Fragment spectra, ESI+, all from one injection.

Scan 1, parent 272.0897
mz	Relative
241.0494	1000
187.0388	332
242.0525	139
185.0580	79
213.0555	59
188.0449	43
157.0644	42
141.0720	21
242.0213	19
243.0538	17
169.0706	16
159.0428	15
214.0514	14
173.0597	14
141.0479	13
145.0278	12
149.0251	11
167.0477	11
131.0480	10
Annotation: Composition C15H14NO4+; not identified further. tR 2.8 min.
Assigned peaks: 157.0644 C11H9O+ (C4H5NO3 lost); 185.0580 C12H9O2+ (C3H5NO2 lost); 187.0388 C11H7O3+ (C4H7NO lost); 213.0555 C13H9O3+ (C2H5NO lost); 241.0494 C14H9O4+ (CH5N lost)

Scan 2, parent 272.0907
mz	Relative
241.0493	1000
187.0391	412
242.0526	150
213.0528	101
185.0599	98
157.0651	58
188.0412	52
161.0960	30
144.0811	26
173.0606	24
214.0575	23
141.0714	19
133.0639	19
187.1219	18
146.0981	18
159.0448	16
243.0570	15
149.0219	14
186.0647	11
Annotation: Composition C15H14NO4+; not identified further. tR 2.9 min.
Assigned peaks: 157.0651 C11H9O+ (C4H5NO3 lost); 185.0599 C12H9O2+ (C3H5NO2 lost); 187.0391 C11H7O3+ (C4H7NO lost); 213.0528 C13H9O3+ (C2H5NO lost); 241.0493 C14H9O4+ (CH5N lost)

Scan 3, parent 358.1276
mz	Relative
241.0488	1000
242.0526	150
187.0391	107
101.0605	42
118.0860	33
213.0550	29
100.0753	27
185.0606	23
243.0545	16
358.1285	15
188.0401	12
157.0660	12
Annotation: Composition C19H20NO6+; not identified further. tR 3.1 min.
Assigned peaks: 101.0605 C5H9O2+; 187.0391 C11H7O3+ (C8H13NO3 lost); 241.0488 C14H9O4+ (C5H11NO2 lost); 358.1285 C19H20NO6+ precursor

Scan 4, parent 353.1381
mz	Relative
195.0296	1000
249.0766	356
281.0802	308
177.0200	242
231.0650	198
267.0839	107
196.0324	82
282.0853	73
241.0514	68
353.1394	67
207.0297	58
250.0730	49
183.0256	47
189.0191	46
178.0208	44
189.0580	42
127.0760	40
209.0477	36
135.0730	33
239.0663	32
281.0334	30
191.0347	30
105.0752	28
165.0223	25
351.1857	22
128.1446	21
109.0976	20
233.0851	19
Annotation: Composition C21H21O5+; not identified further. tR 4.0 min.
Assigned peaks: 127.0760 C7H11O2+; 195.0296 C9H7O5+ (C12H14 lost); 207.0297 C10H7O5+ (C11H14 lost); 231.0650 C13H11O4+ (C8H10O lost); 249.0766 C13H13O5+ (C8H8 lost); 281.0802 C17H13O4+ (C4H8O lost); 353.1394 C21H21O5+ precursor

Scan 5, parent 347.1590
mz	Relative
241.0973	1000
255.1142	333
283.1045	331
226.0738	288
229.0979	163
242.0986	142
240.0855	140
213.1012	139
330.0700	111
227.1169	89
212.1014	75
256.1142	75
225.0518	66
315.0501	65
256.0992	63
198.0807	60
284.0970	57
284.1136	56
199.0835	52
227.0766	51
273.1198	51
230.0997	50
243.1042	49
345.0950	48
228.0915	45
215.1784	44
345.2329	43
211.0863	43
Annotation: Likely formula C18H22N2O5 ([M+H]+, ion C18H23N2O5+). tR 4.0 min.
Assigned peaks: 211.0863 C13H11N2O+ (C5H12O4 lost); 213.1012 C13H13N2O+ (C5H10O4 lost); 215.1784 C16H23+ (C2N2O5 lost); 225.0518 C9H9N2O5+ (C9H14 lost); 227.1169 C14H15N2O+ (C4H8O4 lost); 229.0979 C13H13N2O2+ (C5H10O3 lost); 240.0855 C11H14NO5+ (C7H9N lost); 241.0973 C14H13N2O2+ (C4H10O3 lost); 255.1142 C15H15N2O2+ (C3H8O3 lost); 283.1045 C16H15N2O3+ (C2H8O2 lost)

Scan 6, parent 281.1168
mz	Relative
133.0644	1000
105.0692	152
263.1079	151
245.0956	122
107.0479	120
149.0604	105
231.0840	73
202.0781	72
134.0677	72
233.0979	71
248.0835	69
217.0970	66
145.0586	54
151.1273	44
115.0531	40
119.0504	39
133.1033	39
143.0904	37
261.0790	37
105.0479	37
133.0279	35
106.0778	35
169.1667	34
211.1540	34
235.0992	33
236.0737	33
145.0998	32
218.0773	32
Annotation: Composition C18H17O3+; not identified further. tR 4.3 min.
Assigned peaks: 105.0692 C8H9+ (C10H8O3 lost); 107.0479 C7H7O+ (C11H10O2 lost); 115.0531 C9H7+ (C9H10O3 lost); 133.0644 C9H9O+ (C9H8O2 lost); 149.0604 C9H9O2+ (C9H8O lost); 245.0956 C18H13O+ (2 H2O lost); 263.1079 C18H15O2+ (H2O lost)

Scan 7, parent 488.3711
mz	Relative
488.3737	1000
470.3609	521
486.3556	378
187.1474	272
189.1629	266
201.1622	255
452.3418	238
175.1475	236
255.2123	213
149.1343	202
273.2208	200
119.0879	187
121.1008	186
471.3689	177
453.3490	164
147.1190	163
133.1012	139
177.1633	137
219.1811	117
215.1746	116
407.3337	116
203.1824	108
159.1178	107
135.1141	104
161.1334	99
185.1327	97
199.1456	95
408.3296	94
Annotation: Composition C30H50NO4+; not identified further. tR 4.7 min.
Assigned peaks: 121.1008 C9H13+; 133.1012 C10H13+; 159.1178 C12H15+; 161.1334 C12H17+; 175.1475 C13H19+; 177.1633 C13H21+; 185.1327 C14H17+; 187.1474 C14H19+; 189.1629 C14H21+; 201.1622 C15H21+; 255.2123 C19H27+; 273.2208 C19H29O+; 470.3609 C30H48NO3+ (H2O lost); 488.3737 C30H50NO4+ precursor
Ranked candidates: Gypsogenin, CC1(C)CCC2(C(=O)O)CCC3(C)C(=CCC4C5(C)CCC(O)C(C)(C=O)C5CCC43C)C2C1 as [M+NH4]+ 20%; CC1(C)CCC2(C(N)=O)CCC3(C)C(=CCC4C5(C)CC(O)C(O)C(C)(CO)C5CCC43C)C2C1 as [M+H]+ 13%; none of these 67%

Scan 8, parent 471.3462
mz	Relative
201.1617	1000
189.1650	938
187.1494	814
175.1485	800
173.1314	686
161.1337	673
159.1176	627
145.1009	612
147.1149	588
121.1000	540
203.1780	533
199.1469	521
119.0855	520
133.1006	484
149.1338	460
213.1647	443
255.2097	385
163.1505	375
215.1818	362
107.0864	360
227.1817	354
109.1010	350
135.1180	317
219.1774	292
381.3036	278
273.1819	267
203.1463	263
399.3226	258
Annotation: Composition C30H47O4+; not identified further. Class: Prenol lipids. tR 5.1 min.
Assigned peaks: 107.0864 C8H11+; 109.1010 C8H13+; 119.0855 C9H11+; 121.1000 C9H13+; 133.1006 C10H13+; 135.1180 C10H15+; 145.1009 C11H13+; 159.1176 C12H15+; 173.1314 C13H17+; 175.1485 C13H19+; 187.1494 C14H19+; 189.1650 C14H21+; 199.1469 C15H19+; 201.1617 C15H21+; 203.1780 C15H23+; 213.1647 C16H21+; 255.2097 C19H27+; 273.1819 C18H25O2+ (C12H22O2 lost); 399.3226 C27H43O2+ (C3H4O2 lost)

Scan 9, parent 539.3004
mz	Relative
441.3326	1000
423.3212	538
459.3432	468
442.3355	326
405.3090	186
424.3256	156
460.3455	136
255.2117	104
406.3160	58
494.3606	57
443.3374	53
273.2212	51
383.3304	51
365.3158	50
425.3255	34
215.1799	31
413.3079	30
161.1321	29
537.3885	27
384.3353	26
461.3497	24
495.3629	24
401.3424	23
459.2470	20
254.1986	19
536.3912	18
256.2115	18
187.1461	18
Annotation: Likely formula C27H48O7S ([M+Na]+, ion C27H48NaO7S+). tR 5.2 min.
Assigned peaks: 273.2212 C19H29O+; 441.3326 C27H46NaO3+ (H2O4S lost); 459.3432 C27H48NaO4+ (SO3 lost)
Ranked candidates for C27H48O7S [M+Na]+: CC(C)C(CCC(C)C1CC(O)C2C3CC(O)C4CC(O)CCC4(C)C3CCC12C)OS(=O)(=O)O 7%; CC(C)C(CCC(C)C1CCC2C3C(O)CC4CC(O)CCC4(C)C3CC(O)C12C)OS(=O)(=O)O (in silico) 3%; none of these 90%

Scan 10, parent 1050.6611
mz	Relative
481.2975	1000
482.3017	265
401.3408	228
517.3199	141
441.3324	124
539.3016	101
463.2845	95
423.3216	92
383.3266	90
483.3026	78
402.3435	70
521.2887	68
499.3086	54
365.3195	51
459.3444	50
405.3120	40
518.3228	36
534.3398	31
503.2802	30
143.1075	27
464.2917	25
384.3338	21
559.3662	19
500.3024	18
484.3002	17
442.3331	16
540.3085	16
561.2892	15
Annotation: Likely formula C27H48O7S ([2M+NH4]+, ion C54H100NO14S2+). Class: Steroids and steroid derivatives. This ion alone may not settle the call. tR 5.3 min.
Assigned peaks: 383.3266 C27H43O+; 405.3120 C29H41O+; 423.3216 C29H43O2+; 441.3324 C29H45O3+; 459.3444 C29H47O4+

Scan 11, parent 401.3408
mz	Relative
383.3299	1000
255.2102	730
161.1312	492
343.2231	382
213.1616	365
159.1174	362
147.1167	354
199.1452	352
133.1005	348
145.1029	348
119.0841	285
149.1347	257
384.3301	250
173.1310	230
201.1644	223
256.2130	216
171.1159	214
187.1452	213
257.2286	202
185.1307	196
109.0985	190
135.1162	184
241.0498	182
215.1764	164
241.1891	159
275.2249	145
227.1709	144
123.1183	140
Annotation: Composition C27H45O2+; not identified further. tR 5.3 min.
Assigned peaks: 119.0841 C9H11+; 133.1005 C10H13+; 135.1162 C10H15+; 147.1167 C11H15+; 159.1174 C12H15+; 161.1312 C12H17+; 171.1159 C13H15+; 173.1310 C13H17+; 185.1307 C14H17+; 201.1644 C15H21+; 213.1616 C16H21+ (C11H24O2 lost); 255.2102 C19H27+ (C8H18O2 lost); 383.3299 C27H43O+ (H2O lost)

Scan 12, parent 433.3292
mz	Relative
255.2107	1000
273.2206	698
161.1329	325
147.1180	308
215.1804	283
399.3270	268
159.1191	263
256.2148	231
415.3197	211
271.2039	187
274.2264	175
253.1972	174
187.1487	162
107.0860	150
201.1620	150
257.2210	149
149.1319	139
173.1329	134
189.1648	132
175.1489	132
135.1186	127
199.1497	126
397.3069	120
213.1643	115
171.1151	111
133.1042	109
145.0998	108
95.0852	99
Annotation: Composition C27H45O4+; not identified further. tR 5.8 min.
Assigned peaks: 95.0852 C7H11+; 107.0860 C8H11+; 145.0998 C11H13+; 147.1180 C11H15+; 149.1319 C11H17+; 161.1329 C12H17+; 171.1151 C13H15+; 173.1329 C13H17+; 175.1489 C13H19+; 187.1487 C14H19+; 189.1648 C14H21+; 201.1620 C15H21+; 213.1643 C16H21+; 215.1804 C16H23+; 255.2107 C19H27+ (C8H18O4 lost); 271.2039 C19H27O+ (C8H18O3 lost); 273.2206 C19H29O+ (C8H16O3 lost); 397.3069 C27H41O2+ (2 H2O lost); 415.3197 C27H43O3+ (H2O lost)

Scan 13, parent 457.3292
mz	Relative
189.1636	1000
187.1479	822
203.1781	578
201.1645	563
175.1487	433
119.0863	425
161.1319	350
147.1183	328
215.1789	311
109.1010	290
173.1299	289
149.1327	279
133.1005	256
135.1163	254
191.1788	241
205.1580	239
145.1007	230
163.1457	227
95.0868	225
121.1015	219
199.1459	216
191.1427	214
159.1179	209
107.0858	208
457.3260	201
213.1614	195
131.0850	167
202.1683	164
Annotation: Composition C29H45O4+; not identified further. tR 5.9 min.
Assigned peaks: 95.0868 C7H11+; 107.0858 C8H11+; 109.1010 C8H13+; 119.0863 C9H11+; 121.1015 C9H13+; 131.0850 C10H11+; 133.1005 C10H13+; 135.1163 C10H15+; 145.1007 C11H13+; 149.1327 C11H17+; 159.1179 C12H15+; 161.1319 C12H17+; 175.1487 C13H19+; 187.1479 C14H19+; 189.1636 C14H21+; 191.1427 C13H19O+; 191.1788 C14H23+; 199.1459 C15H19+; 201.1645 C15H21+; 203.1781 C15H23+; 205.1580 C14H21O+; 213.1614 C16H21+; 215.1789 C16H23+; 457.3260 C29H45O4+ precursor

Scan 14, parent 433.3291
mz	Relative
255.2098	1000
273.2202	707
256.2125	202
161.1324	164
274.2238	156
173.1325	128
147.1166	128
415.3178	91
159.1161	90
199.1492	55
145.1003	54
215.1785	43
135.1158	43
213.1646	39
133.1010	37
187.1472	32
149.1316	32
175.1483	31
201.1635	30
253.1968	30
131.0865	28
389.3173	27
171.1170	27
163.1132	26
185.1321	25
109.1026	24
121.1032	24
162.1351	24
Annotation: Composition C27H45O4+; not identified further. tR 5.9 min.
Assigned peaks: 135.1158 C10H15+; 145.1003 C11H13+; 147.1166 C11H15+; 159.1161 C12H15+; 161.1324 C12H17+; 173.1325 C13H17+; 199.1492 C15H19+; 215.1785 C16H23+; 255.2098 C19H27+ (C8H18O4 lost); 273.2202 C19H29O+ (C8H16O3 lost); 415.3178 C27H43O3+ (H2O lost)

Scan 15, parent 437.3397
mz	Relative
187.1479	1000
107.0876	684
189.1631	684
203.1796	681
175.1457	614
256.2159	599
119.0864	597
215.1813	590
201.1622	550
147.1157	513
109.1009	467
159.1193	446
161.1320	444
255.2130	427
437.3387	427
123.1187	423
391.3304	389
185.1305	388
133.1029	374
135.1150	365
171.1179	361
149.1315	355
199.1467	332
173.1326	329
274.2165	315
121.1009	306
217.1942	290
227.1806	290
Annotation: Composition C30H45O2+; not identified further. tR 6.1 min.
Assigned peaks: 109.1009 C8H13+; 119.0864 C9H11+; 121.1009 C9H13+; 135.1150 C10H15+; 147.1157 C11H15+; 149.1315 C11H17+; 161.1320 C12H17+; 171.1179 C13H15+; 173.1326 C13H17+; 185.1305 C14H17+; 187.1479 C14H19+; 189.1631 C14H21+; 199.1467 C15H19+; 201.1622 C15H21+; 203.1796 C15H23+; 217.1942 C16H25+; 227.1806 C17H23+; 437.3387 C30H45O2+ precursor

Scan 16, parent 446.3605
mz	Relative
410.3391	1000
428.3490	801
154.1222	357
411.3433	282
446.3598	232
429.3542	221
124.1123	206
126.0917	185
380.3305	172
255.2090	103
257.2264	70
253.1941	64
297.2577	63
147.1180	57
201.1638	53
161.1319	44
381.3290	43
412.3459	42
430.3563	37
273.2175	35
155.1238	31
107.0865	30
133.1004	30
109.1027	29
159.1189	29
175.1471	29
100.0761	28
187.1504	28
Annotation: Likely formula C28H47NO3 ([M+H]+, ion C28H48NO3+). tR 6.4 min.
Assigned peaks: 124.1123 C8H14N+; 126.0917 C7H12NO+; 147.1180 C11H15+; 154.1222 C9H16NO+; 161.1319 C12H17+; 201.1638 C15H21+; 255.2090 C19H27+ (C9H21NO3 lost); 257.2264 C19H29+ (C9H19NO3 lost); 297.2577 C22H33+ (C6H15NO3 lost); 380.3305 C27H42N+ (CH6O3 lost); 410.3391 C28H44NO+ (2 H2O lost); 428.3490 C28H46NO2+ (H2O lost); 446.3598 C28H48NO3+ precursor

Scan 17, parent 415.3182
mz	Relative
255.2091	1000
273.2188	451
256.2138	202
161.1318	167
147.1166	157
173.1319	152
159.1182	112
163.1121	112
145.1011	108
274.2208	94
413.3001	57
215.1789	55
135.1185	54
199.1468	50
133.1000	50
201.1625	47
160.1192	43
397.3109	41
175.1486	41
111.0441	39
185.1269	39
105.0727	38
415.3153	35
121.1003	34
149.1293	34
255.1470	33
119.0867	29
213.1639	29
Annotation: Likely formula C27H42O3 ([M+H]+, ion C27H43O3+). tR 6.8 min.
Assigned peaks: 133.1000 C10H13+; 145.1011 C11H13+; 147.1166 C11H15+; 161.1318 C12H17+; 163.1121 C11H15O+; 173.1319 C13H17+; 175.1486 C13H19+; 199.1468 C15H19+; 201.1625 C15H21+; 215.1789 C16H23+; 255.2091 C19H27+ (C8H16O3 lost); 273.2188 C19H29O+ (C8H14O2 lost); 397.3109 C27H41O2+ (H2O lost); 415.3153 C27H43O3+ precursor
Ranked candidates for C27H42O3 [M+H]+: CC1COC23OC4CC5C6CCC7CC(O)CCC7(C)C6CCC5(C)C4C2(C)C3C1 8%; CC1C=CC2(OC1)OC1CC3C4CCC5CC(O)CCC5(C)C4CCC3(C)C1C2C (in silico) 7%; none of these 85%

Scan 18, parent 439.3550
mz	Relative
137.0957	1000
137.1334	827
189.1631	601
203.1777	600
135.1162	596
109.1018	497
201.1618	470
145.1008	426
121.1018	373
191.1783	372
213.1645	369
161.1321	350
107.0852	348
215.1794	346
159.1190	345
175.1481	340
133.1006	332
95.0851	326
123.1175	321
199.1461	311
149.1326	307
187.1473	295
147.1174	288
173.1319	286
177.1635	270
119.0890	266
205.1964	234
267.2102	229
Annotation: Composition C30H47O2+; not identified further. tR 7.1 min.
Assigned peaks: 95.0851 C7H11+; 107.0852 C8H11+; 109.1018 C8H13+; 121.1018 C9H13+; 123.1175 C9H15+; 133.1006 C10H13+; 135.1162 C10H15+; 137.0957 C9H13O+; 137.1334 C10H17+; 145.1008 C11H13+; 147.1174 C11H15+; 149.1326 C11H17+; 161.1321 C12H17+; 173.1319 C13H17+; 175.1481 C13H19+; 177.1635 C13H21+; 187.1473 C14H19+; 189.1631 C14H21+; 191.1783 C14H23+; 199.1461 C15H19+; 201.1618 C15H21+; 203.1777 C15H23+; 205.1964 C15H25+; 213.1645 C16H21+; 215.1794 C16H23+; 267.2102 C20H27+ (C10H20O2 lost)

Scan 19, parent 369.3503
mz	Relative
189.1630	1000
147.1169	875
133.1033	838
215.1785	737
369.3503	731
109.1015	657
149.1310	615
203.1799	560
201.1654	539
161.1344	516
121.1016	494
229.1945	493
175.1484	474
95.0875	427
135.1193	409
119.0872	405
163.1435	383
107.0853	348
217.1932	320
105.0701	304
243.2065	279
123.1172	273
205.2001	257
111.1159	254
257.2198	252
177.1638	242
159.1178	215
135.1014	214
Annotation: Composition C27H45+; not identified further. tR 7.6 min.
Assigned peaks: 105.0701 C8H9+; 107.0853 C8H11+; 109.1015 C8H13+; 111.1159 C8H15+; 121.1016 C9H13+; 123.1172 C9H15+; 147.1169 C11H15+; 149.1310 C11H17+; 159.1178 C12H15+; 175.1484 C13H19+ (C14H26 lost); 177.1638 C13H21+ (C14H24 lost); 189.1630 C14H21+ (C13H24 lost); 203.1799 C15H23+ (C12H22 lost); 215.1785 C16H23+ (C11H22 lost); 217.1932 C16H25+ (C11H20 lost); 229.1945 C17H25+ (C10H20 lost); 369.3503 C27H45+ precursor

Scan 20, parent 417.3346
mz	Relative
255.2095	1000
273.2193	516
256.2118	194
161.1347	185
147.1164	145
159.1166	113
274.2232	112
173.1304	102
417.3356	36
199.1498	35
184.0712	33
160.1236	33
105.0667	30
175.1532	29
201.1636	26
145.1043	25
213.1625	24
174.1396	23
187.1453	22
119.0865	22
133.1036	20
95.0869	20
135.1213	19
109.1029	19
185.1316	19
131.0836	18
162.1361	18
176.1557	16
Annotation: [M+H]+ of C27H44O3. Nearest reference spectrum Tigogenin, CC1CCC2(OC1)OC1CC3C4CCC5CC(O)CCC5(C)C4CCC3(C)C1C2C; the fit is partial, so an isomer is as likely. tR 8.0 min.
Assigned peaks: 147.1164 C11H15+; 159.1166 C12H15+; 173.1304 C13H17+; 255.2095 C19H27+ (C8H18O3 lost); 273.2193 C19H29O+ (C8H16O2 lost); 417.3356 C27H45O3+ precursor

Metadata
Source given for the study: animalia
Mass spectrometer: maXis
Preparation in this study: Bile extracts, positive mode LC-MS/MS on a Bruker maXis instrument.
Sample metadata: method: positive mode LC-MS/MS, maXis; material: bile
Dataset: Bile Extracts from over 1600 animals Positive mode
